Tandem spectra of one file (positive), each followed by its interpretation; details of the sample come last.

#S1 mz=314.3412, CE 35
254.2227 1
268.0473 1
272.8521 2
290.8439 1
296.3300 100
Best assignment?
Composition C20H44NO+; not identified further. Confidence 0.98. Observed at 80.1 min.
Ranked candidates for C20H43NO [M+H]+: 0.10 Paecilaminol, CCC(C)CC(C)CCCCCCCCCCC(O)C(C)N | 0.90 not listed
Fragment ions: 296.3300 C20H42N+ (H2O lost)

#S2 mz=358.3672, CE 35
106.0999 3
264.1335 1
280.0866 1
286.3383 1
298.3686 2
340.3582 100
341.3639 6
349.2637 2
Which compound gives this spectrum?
Composition C22H48NO2+; not identified further. Confidence 0.92. Observed at 79.4 min.
Fragment ions: 340.3582 C22H46NO+ (H2O lost)

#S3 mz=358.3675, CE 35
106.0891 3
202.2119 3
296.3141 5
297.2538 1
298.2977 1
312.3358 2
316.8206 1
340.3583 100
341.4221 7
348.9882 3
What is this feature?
Composition C22H48NO2+; not identified further. Confidence 0.98. Observed at 82.7 min.
Ranked candidates for C22H44O2 [M+NH4]+: 0.12 behenic-acid, CCCCCCCCCCCCCCCCCCCCCC(=O)O | 0.88 not listed
Fragment ions: 340.3583 C22H46NO+ (H2O lost)

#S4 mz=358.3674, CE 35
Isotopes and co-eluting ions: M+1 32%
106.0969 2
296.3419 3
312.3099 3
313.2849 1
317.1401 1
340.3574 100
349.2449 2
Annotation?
Composition C22H48NO2+; not identified further. Confidence 0.95. Observed at 76.8 min.
Fragment ions: 340.3574 C22H46NO+ (H2O lost)

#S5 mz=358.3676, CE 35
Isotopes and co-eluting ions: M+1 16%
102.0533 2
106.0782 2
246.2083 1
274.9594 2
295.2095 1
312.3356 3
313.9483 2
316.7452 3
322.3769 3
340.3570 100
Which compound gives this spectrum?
Composition C22H48NO2+; not identified further. Confidence 0.95. Observed at 71.2 min.
Fragment ions: 340.3570 C22H46NO+ (H2O lost)

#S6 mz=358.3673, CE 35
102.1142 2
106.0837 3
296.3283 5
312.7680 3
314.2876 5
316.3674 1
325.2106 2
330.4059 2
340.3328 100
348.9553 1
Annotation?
Composition C22H48NO2+; not identified further. Confidence 0.95. Observed at 89.4 min.
Ranked candidates: 0.26 Butyl stearate, CCCCCCCCCCCCCCCCCC(=O)OCCCC as [M+NH4]+ | 0.05 behenic-acid, CCCCCCCCCCCCCCCCCCCCCC(=O)O as [M+NH4]+ | 0.03 2-[2-(octadecylamino)ethoxy]ethanol, CCCCCCCCCCCCCCCCCCNCCOCCO as [M+H]+ | 0.66 not listed

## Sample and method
Mass spectrometer: LTQ-FT (Thermo Fisher Scientific)
Sample: blank or medium control
Project: LC-MS analysis of parsley
